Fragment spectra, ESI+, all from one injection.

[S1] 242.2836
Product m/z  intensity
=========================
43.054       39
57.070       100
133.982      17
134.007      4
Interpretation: The ion is C16H36N+. Retention 273 s.
Fragment ions: 43.054 C3H7+; 57.070 C4H9+

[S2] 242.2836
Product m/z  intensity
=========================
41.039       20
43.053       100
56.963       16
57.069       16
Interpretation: The ion is C16H36N+. Class: Organonitrogen compounds. Retention 248 s.
Fragment ions: 41.039 C3H5+; 43.053 C3H7+; 57.069 C4H9+

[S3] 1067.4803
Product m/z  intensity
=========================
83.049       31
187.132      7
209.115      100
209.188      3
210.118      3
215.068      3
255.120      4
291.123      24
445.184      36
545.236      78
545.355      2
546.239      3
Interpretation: The ion is C54H76NaO20+. Class: Benzodioxoles. Retention 225 s.
Fragment ions: 83.049 C5H7O+; 187.132 C10H19O3+; 209.115 C10H18NaO3+; 291.123 C16H19O5+

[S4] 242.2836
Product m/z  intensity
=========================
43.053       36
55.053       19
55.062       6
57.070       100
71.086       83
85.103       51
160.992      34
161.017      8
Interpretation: The ion is C16H36N+. Retention 273 s.
Fragment ions: 43.053 C3H7+; 55.053 C4H7+; 57.070 C4H9+; 71.086 C5H11+

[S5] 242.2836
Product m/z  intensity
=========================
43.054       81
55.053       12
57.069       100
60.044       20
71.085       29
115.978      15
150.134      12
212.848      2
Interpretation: The ion is C16H36N+. Retention 219 s.
Fragment ions: 43.054 C3H7+; 57.069 C4H9+; 71.085 C5H11+

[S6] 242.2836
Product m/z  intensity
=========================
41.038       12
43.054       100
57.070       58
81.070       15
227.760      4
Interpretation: The ion is C16H36N+. Retention 283 s.
Fragment ions: 41.038 C3H5+; 43.054 C3H7+; 57.070 C4H9+

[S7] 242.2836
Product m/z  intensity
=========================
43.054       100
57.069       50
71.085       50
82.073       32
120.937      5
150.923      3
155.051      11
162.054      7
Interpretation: The ion is C16H36N+. Retention 248 s.
Fragment ions: 43.054 C3H7+; 57.069 C4H9+; 71.085 C5H11+

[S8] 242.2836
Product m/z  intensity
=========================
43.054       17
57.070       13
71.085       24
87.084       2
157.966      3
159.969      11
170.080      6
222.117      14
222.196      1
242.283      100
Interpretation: The ion is C16H36N+. Retention 221 s.
Fragment ions: 43.054 C3H7+; 57.070 C4H9+; 71.085 C5H11+; 242.283 C16H36N+ (precursor)

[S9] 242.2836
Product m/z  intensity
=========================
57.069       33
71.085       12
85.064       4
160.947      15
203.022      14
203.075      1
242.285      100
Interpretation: The ion is C16H36N+. Retention 248 s.
Fragment ions: 57.069 C4H9+; 71.085 C5H11+; 242.285 C16H36N+ (precursor)

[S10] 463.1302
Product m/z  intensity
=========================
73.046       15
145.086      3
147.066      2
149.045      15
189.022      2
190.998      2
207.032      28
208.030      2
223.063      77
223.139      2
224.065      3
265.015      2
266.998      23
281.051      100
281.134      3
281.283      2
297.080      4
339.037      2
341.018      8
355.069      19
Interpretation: No confident match or formula. Retention 266 s.

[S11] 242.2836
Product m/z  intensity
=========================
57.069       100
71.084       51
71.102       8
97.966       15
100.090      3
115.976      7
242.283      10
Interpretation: The ion is C16H36N+. Class: Organonitrogen compounds. Retention 235 s.
Fragment ions: 57.069 C4H9+; 71.084 C5H11+; 242.283 C16H36N+ (precursor)

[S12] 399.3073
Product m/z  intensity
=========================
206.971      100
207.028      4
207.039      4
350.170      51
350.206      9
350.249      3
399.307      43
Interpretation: No annotation. Retention 262 s.

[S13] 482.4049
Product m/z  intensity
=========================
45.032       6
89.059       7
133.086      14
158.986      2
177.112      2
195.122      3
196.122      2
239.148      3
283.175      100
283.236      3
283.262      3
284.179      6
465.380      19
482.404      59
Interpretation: C25H56NO7+; most likely C25H52O7 as [M+NH4]+. No structure assigned. Retention 238 s.
Fragment ions: 45.032 C2H5O+; 283.175 C12H27O7+; 465.380 C25H53O7+; 482.404 C25H56NO7+ (precursor)
Candidates for C25H52O7 [M+NH4]+, with the chance of each: CCCCCCCCCCCCCOCCOCCOCCOCCOCCOCCO, p=0.20; CCCCCCCCCCCC(C)OCCOCCOCCOCCOCCOCCO (in silico), p=0.10; other, p=0.70

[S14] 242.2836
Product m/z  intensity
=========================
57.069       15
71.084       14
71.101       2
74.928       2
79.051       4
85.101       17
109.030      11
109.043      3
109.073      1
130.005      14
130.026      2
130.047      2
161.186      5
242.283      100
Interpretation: The ion is C16H36N+. Class: Organonitrogen compounds. Retention 239 s.
Fragment ions: 57.069 C4H9+; 71.084 C5H11+; 85.101 C6H13+; 242.283 C16H36N+ (precursor)

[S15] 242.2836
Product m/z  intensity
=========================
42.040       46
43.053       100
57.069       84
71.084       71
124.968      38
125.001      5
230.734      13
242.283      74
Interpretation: The ion is C16H36N+. Class: Organonitrogen compounds. Retention 275 s.
Fragment ions: 43.053 C3H7+; 57.069 C4H9+; 71.084 C5H11+; 242.283 C16H36N+ (precursor)

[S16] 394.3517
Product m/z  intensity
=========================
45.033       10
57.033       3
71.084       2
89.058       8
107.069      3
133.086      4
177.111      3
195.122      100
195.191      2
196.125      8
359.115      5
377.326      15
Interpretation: C21H48NO5+; most likely C21H44O5 as [M+NH4]+. No structure assigned. Retention 246 s.
Fragment ions: 45.033 C2H5O+; 195.122 C8H19O5+; 377.326 C21H45O5+
Candidates for C21H44O5 [M+NH4]+, with the chance of each: 2-[2-[2-(2-tridecoxyethoxy)ethoxy]ethoxy]ethanol, CCCCCCCCCCCCCOCCOCCOCCOCCO, p=0.25; 2-[2-[2-[2-(11-methyldodecoxy)ethoxy]ethoxy]ethoxy]ethanol, CC(C)CCCCCCCCCCOCCOCCOCCOCCO, p=0.03; other, p=0.72

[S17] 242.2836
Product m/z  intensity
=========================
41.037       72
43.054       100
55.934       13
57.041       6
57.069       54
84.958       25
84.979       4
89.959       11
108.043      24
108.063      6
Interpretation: The ion is C16H36N+. Retention 281 s.
Fragment ions: 41.037 C3H5+; 43.054 C3H7+; 57.069 C4H9+

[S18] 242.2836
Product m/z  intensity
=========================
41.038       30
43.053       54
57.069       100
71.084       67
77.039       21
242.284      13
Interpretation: The ion is C16H36N+. Class: Organonitrogen compounds. Retention 259 s.
Fragment ions: 41.038 C3H5+; 43.053 C3H7+; 57.069 C4H9+; 71.084 C5H11+; 242.284 C16H36N+ (precursor)

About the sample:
Organism: Thapsia garganica
Preparation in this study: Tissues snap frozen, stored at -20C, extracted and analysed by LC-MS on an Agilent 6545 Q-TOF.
Project: Thapsia Chemical Defense
